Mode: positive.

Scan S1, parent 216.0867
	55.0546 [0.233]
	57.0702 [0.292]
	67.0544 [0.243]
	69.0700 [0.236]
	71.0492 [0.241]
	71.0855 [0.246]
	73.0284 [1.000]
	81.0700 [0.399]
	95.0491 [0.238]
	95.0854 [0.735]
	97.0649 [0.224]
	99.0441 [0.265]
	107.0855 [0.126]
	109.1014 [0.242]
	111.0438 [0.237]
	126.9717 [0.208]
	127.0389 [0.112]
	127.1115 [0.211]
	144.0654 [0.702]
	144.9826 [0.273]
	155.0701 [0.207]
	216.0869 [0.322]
Ion formula C9H14NO5+; adduct and structure open. Observed at 11 s.
Assigned peaks: 216.0869 C9H14NO5+ precursor | 155.0701 C8H11O3+ loss of CH3NO2 | 127.0389 C6H7O3+ loss of C3H7NO2 | 111.0438 C6H7O2+ | 109.1014 C8H13+ | 107.0855 C8H11+ | 99.0441 C5H7O2+ | 97.0649 C6H9O+ | 95.0854 C7H11+ | 95.0491 C6H7O+ | 81.0700 C6H9+ | 73.0284 C3H5O2+ | 71.0855 C5H11+ | 71.0492 C4H7O+ | 69.0700 C5H9+ | 67.0544 C5H7+ | 57.0702 C4H9+ | 55.0546 C4H7+

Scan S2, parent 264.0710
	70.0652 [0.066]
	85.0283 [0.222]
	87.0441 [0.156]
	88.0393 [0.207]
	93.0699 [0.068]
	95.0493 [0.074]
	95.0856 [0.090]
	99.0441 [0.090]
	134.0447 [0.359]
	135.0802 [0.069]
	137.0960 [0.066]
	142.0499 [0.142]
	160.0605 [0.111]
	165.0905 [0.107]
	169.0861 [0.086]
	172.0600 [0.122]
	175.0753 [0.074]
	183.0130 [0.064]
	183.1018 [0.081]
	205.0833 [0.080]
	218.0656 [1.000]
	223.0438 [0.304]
Ion formula C9H14NO8+; adduct and structure open. Observed at 46 s.
Assigned peaks: 223.0438 C7H11O8+ loss of C2H3N | 218.0656 C8H12NO6+ loss of CH2O2 | 183.0130 C4H7O8+ loss of C5H7N | 172.0600 C7H10NO4+ loss of C2H4O4 | 160.0605 C6H10NO4+ | 142.0499 C6H8NO3+ | 134.0447 C4H8NO4+ | 99.0441 C5H7O2+ | 95.0856 C7H11+ | 95.0493 C6H7O+ | 93.0699 C7H9+ | 88.0393 C3H6NO2+ | 87.0441 C4H7O2+ | 85.0283 C4H5O2+ | 70.0652 C4H8N+

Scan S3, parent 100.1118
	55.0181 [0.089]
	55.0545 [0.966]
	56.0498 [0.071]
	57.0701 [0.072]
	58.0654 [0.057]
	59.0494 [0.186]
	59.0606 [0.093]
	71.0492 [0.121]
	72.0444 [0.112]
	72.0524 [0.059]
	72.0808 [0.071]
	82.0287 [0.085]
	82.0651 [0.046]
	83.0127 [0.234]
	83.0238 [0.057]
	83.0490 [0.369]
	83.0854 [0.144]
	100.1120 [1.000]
Ion formula C6H14N+; adduct and structure open. Observed at 67 s.
Assigned peaks: 100.1120 C6H14N+ precursor | 83.0854 C6H11+ loss of NH3 | 72.0808 C4H10N+ loss of C2H4 | 58.0654 C3H8N+ loss of C3H6 | 57.0701 C4H9+ loss of C2H5N | 56.0498 C3H6N+ loss of C3H8 | 55.0545 C4H7+ loss of C2H7N

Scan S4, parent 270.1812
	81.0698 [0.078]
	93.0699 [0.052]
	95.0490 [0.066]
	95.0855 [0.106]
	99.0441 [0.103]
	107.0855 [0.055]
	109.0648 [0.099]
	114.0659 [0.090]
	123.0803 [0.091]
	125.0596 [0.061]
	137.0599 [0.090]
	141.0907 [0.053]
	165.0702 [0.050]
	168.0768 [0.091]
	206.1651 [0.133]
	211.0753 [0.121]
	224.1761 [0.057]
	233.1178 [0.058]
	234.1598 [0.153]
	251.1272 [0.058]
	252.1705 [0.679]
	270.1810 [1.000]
Best ion formula, uncertain: C13H24N3O3+. Observed at 158 s.
Assigned peaks: 270.1810 C13H24N3O3+ precursor | 252.1705 C13H22N3O2+ loss of H2O | 234.1598 C13H20N3O+ loss of 2 H2O | 224.1761 C12H22N3O+ loss of CH2O2 | 206.1651 C12H20N3+ loss of CH2O2 + H2O | 168.0768 C7H10N3O2+ | 141.0907 C8H13O2+ | 137.0599 C8H9O2+ | 125.0596 C7H9O2+ | 123.0803 C8H11O+ | 114.0659 C4H8N3O+ | 109.0648 C7H9O+ | 107.0855 C8H11+ | 99.0441 C5H7O2+ | 95.0855 C7H11+ | 95.0490 C6H7O+ | 93.0699 C7H9+ | 81.0698 C6H9+

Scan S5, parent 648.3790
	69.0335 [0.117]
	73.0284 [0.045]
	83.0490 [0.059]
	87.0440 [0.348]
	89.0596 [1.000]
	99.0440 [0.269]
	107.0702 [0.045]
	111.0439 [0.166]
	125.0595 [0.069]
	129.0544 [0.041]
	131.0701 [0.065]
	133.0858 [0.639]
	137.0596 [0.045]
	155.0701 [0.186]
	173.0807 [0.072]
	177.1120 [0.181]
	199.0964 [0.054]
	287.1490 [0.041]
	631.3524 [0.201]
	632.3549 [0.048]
Likely formula C28H54O15 ([M+NH4]+, ion C28H58NO15+). Observed at 197 s.
Assigned peaks: 631.3524 C28H55O15+ loss of NH3 | 287.1490 C14H23O6+ | 199.0964 C10H15O4+ | 177.1120 C8H17O4+ | 173.0807 C8H13O4+ | 155.0701 C8H11O3+ | 137.0596 C8H9O2+ | 133.0858 C6H13O3+ | 131.0701 C6H11O3+ | 129.0544 C6H9O3+ | 125.0595 C7H9O2+ | 111.0439 C6H7O2+ | 107.0702 C4H11O3+ | 99.0440 C5H7O2+ | 89.0596 C4H9O2+ | 87.0440 C4H7O2+ | 83.0490 C5H7O+ | 73.0284 C3H5O2+ | 69.0335 C4H5O+
Structure candidates for C28H54O15 [M+NH4]+, most likely first: 0.14 OCCOCCOCCOCCOCCOCCOC1COC2C(OCCOCCOCCOCCOCCO)COC12 (in silico) | 0.86 not listed

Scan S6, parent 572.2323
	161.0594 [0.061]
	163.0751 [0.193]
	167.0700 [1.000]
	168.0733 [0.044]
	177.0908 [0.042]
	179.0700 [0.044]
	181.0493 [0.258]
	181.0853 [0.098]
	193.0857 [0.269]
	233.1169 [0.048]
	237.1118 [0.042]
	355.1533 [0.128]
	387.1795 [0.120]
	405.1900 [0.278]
Likely formula C26H34O13 ([M+NH4]+, ion C26H38NO13+). Observed at 203 s.
Assigned peaks: 405.1900 C22H29O7+ | 387.1795 C22H27O6+ | 237.1118 C13H17O4+ | 233.1169 C14H17O3+ | 193.0857 C11H13O3+ | 181.0853 C10H13O3+ | 181.0493 C9H9O4+ | 179.0700 C10H11O3+ | 177.0908 C11H13O2+ | 167.0700 C9H11O3+ | 163.0751 C10H11O2+ | 161.0594 C10H9O2+

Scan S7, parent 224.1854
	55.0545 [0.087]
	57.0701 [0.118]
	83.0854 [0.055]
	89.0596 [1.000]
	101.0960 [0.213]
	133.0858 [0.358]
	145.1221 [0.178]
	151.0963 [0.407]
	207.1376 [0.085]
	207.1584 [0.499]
[M+NH4]+ of C10H22O4: Triethylene glycol monobutyl ether, CCCCOCCOCCOCCO. Observed at 209 s.
Assigned peaks: 207.1584 C10H23O4+ loss of NH3 | 151.0963 C6H15O4+ loss of C4H11N | 145.1221 C8H17O2+ loss of C2H9NO2 | 101.0960 C6H13O+ | 89.0596 C4H9O2+ | 83.0854 C6H11+ | 57.0701 C4H9+ | 55.0545 C4H7+
Structure candidates for C10H22O4 [M+NH4]+, most likely first: 0.99 Triethylene glycol monobutyl ether, CCCCOCCOCCOCCO | 0.01 not listed

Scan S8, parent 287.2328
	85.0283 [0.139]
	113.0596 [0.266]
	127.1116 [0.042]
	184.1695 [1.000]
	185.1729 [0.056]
Ion formula C15H31N2O3+; adduct and structure open. Observed at 218 s.
Assigned peaks: 184.1695 C11H22NO+ | 127.1116 C8H15O+ | 113.0596 C6H9O2+ | 85.0283 C4H5O2+
Structure candidates for C15H30N2O3 [M+H]+, most likely first: 0.23 carboxymethyl-dimethyl-[3-(octanoylamino)propyl]azanium, CCCCCCCC(=O)NCCC[N+](C)(C)CC(=O)[O-] | 0.77 not listed

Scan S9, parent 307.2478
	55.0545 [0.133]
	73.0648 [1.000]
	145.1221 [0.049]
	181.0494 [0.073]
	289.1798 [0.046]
Ion formula C16H35O5+; adduct and structure open. Observed at 238 s.
Assigned peaks: 145.1221 C8H17O2+ | 73.0648 C4H9O+ | 55.0545 C4H7+
Structure candidates for C16H34O5 [M+H]+, most likely first: 0.12 4-[4-[4-(4-hydroxybutoxy)butoxy]butoxy]butan-1-ol, OCCCCOCCCCOCCCCOCCCCO | 0.88 not listed

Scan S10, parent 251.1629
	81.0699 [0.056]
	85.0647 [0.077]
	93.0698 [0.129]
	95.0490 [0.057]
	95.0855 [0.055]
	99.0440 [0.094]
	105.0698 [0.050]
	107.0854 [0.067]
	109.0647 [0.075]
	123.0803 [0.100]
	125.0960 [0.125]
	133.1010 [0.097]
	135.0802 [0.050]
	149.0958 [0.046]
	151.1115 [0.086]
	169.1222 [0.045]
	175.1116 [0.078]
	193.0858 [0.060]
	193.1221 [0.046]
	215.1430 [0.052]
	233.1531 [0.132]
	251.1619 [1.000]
No annotation. Observed at 262 s.

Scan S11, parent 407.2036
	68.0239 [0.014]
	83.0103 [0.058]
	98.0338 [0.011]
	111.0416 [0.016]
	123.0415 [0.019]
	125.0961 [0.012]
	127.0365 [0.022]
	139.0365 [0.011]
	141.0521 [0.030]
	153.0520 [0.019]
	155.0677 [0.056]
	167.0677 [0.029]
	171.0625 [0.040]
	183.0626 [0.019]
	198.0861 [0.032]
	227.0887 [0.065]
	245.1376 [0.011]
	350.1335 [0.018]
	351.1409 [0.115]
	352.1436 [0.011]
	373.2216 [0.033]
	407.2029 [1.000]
Likely formula C20H32O7 ([M+Na]+, ion C20H32NaO7+). Class: Benzene and substituted derivatives. Observed at 263 s.
Assigned peaks: 407.2029 C20H32NaO7+ precursor | 351.1409 C16H24NaO7+ loss of C4H8 | 350.1335 C16H23NaO7+• | 245.1376 C12H21O5+ | 227.0887 C9H16NaO5+ | 183.0626 C7H12NaO4+ | 171.0625 C6H12NaO4+ | 167.0677 C7H12NaO3+ | 155.0677 C6H12NaO3+ | 153.0520 C6H10NaO3+ | 141.0521 C5H10NaO3+ | 139.0365 C5H8NaO3+ | 127.0365 C4H8NaO3+ | 125.0961 C8H13O+ | 123.0415 C5H8NaO2+ | 111.0416 C4H8NaO2+ | 83.0103 C2H4NaO2+

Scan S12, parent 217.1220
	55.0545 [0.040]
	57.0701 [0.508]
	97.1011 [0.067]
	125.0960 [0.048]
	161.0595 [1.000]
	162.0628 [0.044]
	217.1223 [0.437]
Ion formula C14H17O2+; adduct and structure open. Observed at 263 s.
Assigned peaks: 217.1223 C14H17O2+ precursor | 161.0595 C10H9O2+ loss of C4H8 | 125.0960 C8H13O+ loss of C6H4O | 97.1011 C7H13+ | 57.0701 C4H9+ | 55.0545 C4H7+

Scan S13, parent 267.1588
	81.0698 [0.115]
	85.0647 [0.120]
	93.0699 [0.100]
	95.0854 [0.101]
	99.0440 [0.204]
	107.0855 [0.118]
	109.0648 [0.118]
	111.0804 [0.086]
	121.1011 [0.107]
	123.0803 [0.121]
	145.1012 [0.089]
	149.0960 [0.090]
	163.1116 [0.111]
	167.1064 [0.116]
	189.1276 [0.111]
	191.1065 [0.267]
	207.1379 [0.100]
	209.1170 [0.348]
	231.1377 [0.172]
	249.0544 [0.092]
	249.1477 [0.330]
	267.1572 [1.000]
Unassigned. Observed at 274 s.

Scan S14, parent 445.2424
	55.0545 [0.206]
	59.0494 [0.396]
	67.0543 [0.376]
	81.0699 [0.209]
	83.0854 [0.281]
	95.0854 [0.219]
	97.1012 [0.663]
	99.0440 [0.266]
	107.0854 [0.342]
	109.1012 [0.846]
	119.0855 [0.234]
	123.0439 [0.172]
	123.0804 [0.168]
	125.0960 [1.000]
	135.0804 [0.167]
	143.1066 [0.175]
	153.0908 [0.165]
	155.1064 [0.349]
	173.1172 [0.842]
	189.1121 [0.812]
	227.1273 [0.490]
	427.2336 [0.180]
Best ion formula, uncertain: C22H37O9+. Observed at 277 s.
Assigned peaks: 427.2336 C22H35O8+ loss of H2O | 227.1273 C12H19O4+ | 189.1121 C9H17O4+ | 173.1172 C9H17O3+ | 155.1064 C9H15O2+ | 153.0908 C9H13O2+ | 143.1066 C8H15O2+ | 135.0804 C9H11O+ | 125.0960 C8H13O+ | 123.0804 C8H11O+ | 123.0439 C7H7O2+ | 119.0855 C9H11+ | 109.1012 C8H13+ | 107.0854 C8H11+ | 99.0440 C5H7O2+ | 97.1012 C7H13+ | 95.0854 C7H11+ | 83.0854 C6H11+ | 81.0699 C6H9+ | 67.0543 C5H7+ | 59.0494 C3H7O+ | 55.0545 C4H7+

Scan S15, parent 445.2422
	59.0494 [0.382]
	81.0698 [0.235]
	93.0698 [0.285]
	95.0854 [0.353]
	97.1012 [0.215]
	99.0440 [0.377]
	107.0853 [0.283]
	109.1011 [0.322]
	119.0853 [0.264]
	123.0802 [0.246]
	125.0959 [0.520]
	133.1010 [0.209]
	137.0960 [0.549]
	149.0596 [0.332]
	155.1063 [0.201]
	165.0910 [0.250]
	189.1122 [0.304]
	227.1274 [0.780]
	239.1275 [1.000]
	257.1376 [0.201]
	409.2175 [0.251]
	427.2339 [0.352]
Ion formula C22H37O9+; adduct and structure open. Observed at 300 s.
Assigned peaks: 257.1376 C13H21O5+ | 239.1275 C13H19O4+ | 227.1274 C12H19O4+ | 189.1122 C9H17O4+ | 165.0910 C10H13O2+ | 155.1063 C9H15O2+ | 149.0596 C9H9O2+ | 137.0960 C9H13O+ | 133.1010 C10H13+ | 125.0959 C8H13O+ | 123.0802 C8H11O+ | 119.0853 C9H11+ | 109.1011 C8H13+ | 107.0853 C8H11+ | 99.0440 C5H7O2+ | 97.1012 C7H13+ | 95.0854 C7H11+ | 93.0698 C7H9+ | 81.0698 C6H9+ | 59.0494 C3H7O+

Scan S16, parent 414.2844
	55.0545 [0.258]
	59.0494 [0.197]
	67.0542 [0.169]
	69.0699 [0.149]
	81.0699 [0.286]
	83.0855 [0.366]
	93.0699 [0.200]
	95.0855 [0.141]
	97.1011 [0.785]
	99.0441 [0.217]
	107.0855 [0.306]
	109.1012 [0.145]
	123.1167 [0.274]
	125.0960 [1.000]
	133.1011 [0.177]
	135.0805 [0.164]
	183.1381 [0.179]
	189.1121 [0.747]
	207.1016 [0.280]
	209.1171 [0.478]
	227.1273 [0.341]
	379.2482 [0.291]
Likely formula C22H36O6 ([M+NH4]+, ion C22H40NO6+). Observed at 312 s.
Assigned peaks: 379.2482 C22H35O5+ loss of H2O + NH3 | 227.1273 C12H19O4+ | 209.1171 C12H17O3+ | 207.1016 C12H15O3+ | 189.1121 C9H17O4+ | 183.1381 C11H19O2+ | 135.0805 C9H11O+ | 133.1011 C10H13+ | 125.0960 C8H13O+ | 123.1167 C9H15+ | 109.1012 C8H13+ | 107.0855 C8H11+ | 99.0441 C5H7O2+ | 97.1011 C7H13+ | 95.0855 C7H11+ | 93.0699 C7H9+ | 83.0855 C6H11+ | 81.0699 C6H9+ | 69.0699 C5H9+ | 67.0542 C5H7+ | 59.0494 C3H7O+ | 55.0545 C4H7+

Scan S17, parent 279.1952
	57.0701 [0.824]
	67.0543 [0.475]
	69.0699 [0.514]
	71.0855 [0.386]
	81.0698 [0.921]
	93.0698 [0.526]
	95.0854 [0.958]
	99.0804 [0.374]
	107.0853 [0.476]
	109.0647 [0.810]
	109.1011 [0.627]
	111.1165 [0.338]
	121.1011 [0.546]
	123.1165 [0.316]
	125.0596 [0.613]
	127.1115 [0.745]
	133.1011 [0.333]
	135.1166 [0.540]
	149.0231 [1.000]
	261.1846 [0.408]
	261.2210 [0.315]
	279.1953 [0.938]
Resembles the [M+H]+ spectrum of b-Caryophyllene oxide (C=C1CCC2OC2(C)CCC2C1CC2(C)C, m/z 221.1900); the precursor differs by +C2H2O2. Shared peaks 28, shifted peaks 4. That gives C17H26O3 ([M+H]+). The formula is firmer than the structure. Observed at 327 s.
Assigned peaks: 279.1953 C17H27O3+ precursor | 261.1846 C17H25O2+ loss of H2O | 135.1166 C10H15+ | 133.1011 C10H13+ | 125.0596 C7H9O2+ | 123.1165 C9H15+ | 121.1011 C9H13+ | 111.1165 C8H15+ | 109.1011 C8H13+ | 109.0647 C7H9O+ | 107.0853 C8H11+ | 95.0854 C7H11+ | 93.0698 C7H9+ | 81.0698 C6H9+ | 69.0699 C5H9+ | 67.0543 C5H7+ | 57.0701 C4H9+

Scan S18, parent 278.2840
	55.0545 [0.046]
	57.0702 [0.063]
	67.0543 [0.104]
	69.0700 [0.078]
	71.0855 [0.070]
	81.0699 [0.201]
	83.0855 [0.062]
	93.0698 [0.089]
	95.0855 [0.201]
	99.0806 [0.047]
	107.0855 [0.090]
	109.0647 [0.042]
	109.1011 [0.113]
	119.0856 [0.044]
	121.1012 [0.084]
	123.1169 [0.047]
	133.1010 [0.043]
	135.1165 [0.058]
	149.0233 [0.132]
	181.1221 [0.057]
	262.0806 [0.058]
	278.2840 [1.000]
Ion formula C19H36N+; adduct and structure open. Observed at 349 s.
Assigned peaks: 278.2840 C19H36N+ precursor | 135.1165 C10H15+ | 133.1010 C10H13+ | 123.1169 C9H15+ | 121.1012 C9H13+ | 119.0856 C9H11+ | 109.1011 C8H13+ | 107.0855 C8H11+ | 95.0855 C7H11+ | 93.0698 C7H9+ | 83.0855 C6H11+ | 81.0699 C6H9+ | 71.0855 C5H11+ | 69.0700 C5H9+ | 67.0543 C5H7+ | 57.0702 C4H9+ | 55.0545 C4H7+

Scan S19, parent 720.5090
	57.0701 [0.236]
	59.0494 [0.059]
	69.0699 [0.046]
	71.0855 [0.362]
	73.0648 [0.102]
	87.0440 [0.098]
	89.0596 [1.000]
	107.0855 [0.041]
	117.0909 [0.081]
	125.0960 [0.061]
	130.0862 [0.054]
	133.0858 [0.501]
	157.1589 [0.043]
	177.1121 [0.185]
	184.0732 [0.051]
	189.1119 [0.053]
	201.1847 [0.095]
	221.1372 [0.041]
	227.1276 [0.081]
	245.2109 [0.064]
Likely formula C34H70O14 ([M+NH4]+, ion C34H74NO14+). Observed at 350 s.
Assigned peaks: 245.2109 C14H29O3+ | 227.1276 C12H19O4+ | 221.1372 C10H21O5+ | 201.1847 C12H25O2+ | 189.1119 C9H17O4+ | 177.1121 C8H17O4+ | 157.1589 C10H21O+ | 133.0858 C6H13O3+ | 125.0960 C8H13O+ | 117.0909 C6H13O2+ | 107.0855 C8H11+ | 89.0596 C4H9O2+ | 87.0440 C4H7O2+ | 73.0648 C4H9O+ | 71.0855 C5H11+ | 69.0699 C5H9+ | 59.0494 C3H7O+ | 57.0701 C4H9+
Structure candidates for C34H70O14 [M+NH4]+, most likely first: 0.43 CCCCCCCCOCCOCCOCCOCCOCCOCCOCCOCCOCCOCCOCCOCCOCCO | 0.57 not listed

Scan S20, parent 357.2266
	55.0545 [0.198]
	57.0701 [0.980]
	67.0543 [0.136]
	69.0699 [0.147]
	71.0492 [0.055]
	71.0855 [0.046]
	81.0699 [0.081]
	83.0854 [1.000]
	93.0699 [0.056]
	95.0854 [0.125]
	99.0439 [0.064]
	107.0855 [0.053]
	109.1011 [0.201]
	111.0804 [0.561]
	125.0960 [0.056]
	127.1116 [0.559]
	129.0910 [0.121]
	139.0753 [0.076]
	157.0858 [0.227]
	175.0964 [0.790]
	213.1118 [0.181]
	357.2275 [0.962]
Best ion formula, uncertain: C19H33O6+. Observed at 352 s.
Assigned peaks: 357.2275 C19H33O6+ precursor | 213.1118 C11H17O4+ | 175.0964 C8H15O4+ | 157.0858 C8H13O3+ | 139.0753 C8H11O2+ | 129.0910 C7H13O2+ | 127.1116 C8H15O+ | 125.0960 C8H13O+ | 111.0804 C7H11O+ | 109.1011 C8H13+ | 107.0855 C8H11+ | 99.0439 C5H7O2+ | 95.0854 C7H11+ | 93.0699 C7H9+ | 83.0854 C6H11+ | 81.0699 C6H9+ | 71.0855 C5H11+ | 71.0492 C4H7O+ | 69.0699 C5H9+ | 67.0543 C5H7+ | 57.0701 C4H9+ | 55.0545 C4H7+

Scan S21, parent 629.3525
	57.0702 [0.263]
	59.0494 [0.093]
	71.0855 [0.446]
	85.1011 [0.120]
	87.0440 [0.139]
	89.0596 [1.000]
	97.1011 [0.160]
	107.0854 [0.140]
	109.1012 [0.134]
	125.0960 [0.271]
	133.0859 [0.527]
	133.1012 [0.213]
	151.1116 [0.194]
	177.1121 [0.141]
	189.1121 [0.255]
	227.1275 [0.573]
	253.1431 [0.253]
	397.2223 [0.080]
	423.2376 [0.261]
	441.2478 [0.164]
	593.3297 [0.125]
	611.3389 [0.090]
Likely formula C32H52O12 ([M+H]+, ion C32H53O12+). Observed at 366 s.
Assigned peaks: 593.3297 C32H49O10+ loss of 2 H2O | 441.2478 C23H37O8+ | 423.2376 C23H35O7+ | 397.2223 C21H33O7+ | 253.1431 C14H21O4+ | 227.1275 C12H19O4+ | 189.1121 C9H17O4+ | 177.1121 C8H17O4+ | 151.1116 C10H15O+ | 133.1012 C10H13+ | 133.0859 C6H13O3+ | 125.0960 C8H13O+ | 109.1012 C8H13+ | 107.0854 C8H11+ | 97.1011 C7H13+ | 89.0596 C4H9O2+ | 87.0440 C4H7O2+ | 85.1011 C6H13+ | 71.0855 C5H11+ | 59.0494 C3H7O+ | 57.0702 C4H9+

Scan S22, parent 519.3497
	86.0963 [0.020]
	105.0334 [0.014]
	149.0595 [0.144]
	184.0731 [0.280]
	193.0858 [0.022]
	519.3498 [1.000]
Not annotated. Observed at 369 s.

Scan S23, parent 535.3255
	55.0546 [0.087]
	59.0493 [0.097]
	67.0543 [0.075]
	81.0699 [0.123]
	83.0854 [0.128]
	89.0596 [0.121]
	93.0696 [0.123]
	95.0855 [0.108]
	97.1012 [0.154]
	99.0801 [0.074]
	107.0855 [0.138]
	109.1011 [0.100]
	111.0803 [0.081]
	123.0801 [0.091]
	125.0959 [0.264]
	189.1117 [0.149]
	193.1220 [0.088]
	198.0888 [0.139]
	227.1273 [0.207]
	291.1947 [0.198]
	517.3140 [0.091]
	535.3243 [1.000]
The ion is best explained as C30H47O8+. Observed at 378 s.
Assigned peaks: 535.3243 C30H47O8+ precursor | 517.3140 C30H45O7+ loss of H2O | 291.1947 C18H27O3+ | 227.1273 C12H19O4+ | 198.0888 C10H14O4+• | 193.1220 C12H17O2+ | 189.1117 C9H17O4+ | 125.0959 C8H13O+ | 123.0801 C8H11O+ | 111.0803 C7H11O+ | 109.1011 C8H13+ | 107.0855 C8H11+ | 99.0801 C6H11O+ | 97.1012 C7H13+ | 95.0855 C7H11+ | 93.0696 C7H9+ | 83.0854 C6H11+ | 81.0699 C6H9+ | 67.0543 C5H7+ | 59.0493 C3H7O+ | 55.0546 C4H7+

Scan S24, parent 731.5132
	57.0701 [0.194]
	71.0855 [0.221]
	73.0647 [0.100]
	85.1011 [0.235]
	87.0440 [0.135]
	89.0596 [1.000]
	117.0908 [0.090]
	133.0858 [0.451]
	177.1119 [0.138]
Ion formula C36H75O14+; adduct and structure open. Observed at 389 s.
Assigned peaks: 177.1119 C8H17O4+ | 133.0858 C6H13O3+ | 117.0908 C6H13O2+ | 89.0596 C4H9O2+ | 87.0440 C4H7O2+ | 85.1011 C6H13+ | 73.0647 C4H9O+ | 71.0855 C5H11+ | 57.0701 C4H9+

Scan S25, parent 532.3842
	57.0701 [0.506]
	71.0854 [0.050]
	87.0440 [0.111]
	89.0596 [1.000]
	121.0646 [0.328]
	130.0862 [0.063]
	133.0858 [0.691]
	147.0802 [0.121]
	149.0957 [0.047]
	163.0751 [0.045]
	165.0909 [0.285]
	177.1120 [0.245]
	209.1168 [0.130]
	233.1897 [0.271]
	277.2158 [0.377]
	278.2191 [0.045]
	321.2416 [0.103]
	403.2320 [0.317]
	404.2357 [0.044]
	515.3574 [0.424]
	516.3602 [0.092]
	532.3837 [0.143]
Ion formula C28H54NO8+; adduct and structure open. Observed at 400 s.
Assigned peaks: 532.3837 C28H54NO8+ precursor | 515.3574 C28H51O8+ loss of NH3 | 403.2320 C20H35O8+ | 277.2158 C18H29O2+ | 233.1897 C16H25O+ | 209.1168 C12H17O3+ | 165.0909 C10H13O2+ | 163.0751 C10H11O2+ | 149.0957 C10H13O+ | 147.0802 C10H11O+ | 121.0646 C8H9O+ | 87.0440 C4H7O2+ | 71.0854 C5H11+ | 57.0701 C4H9+

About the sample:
Source given for the study: built environment
MS platform: Q Exactive
Sample metadata: material: vinyl surface swab; extract: 50% ethanol; surface location: elevatorFloor; method: C18 positive ESI Q Exactive Plus; setting: office building
Title: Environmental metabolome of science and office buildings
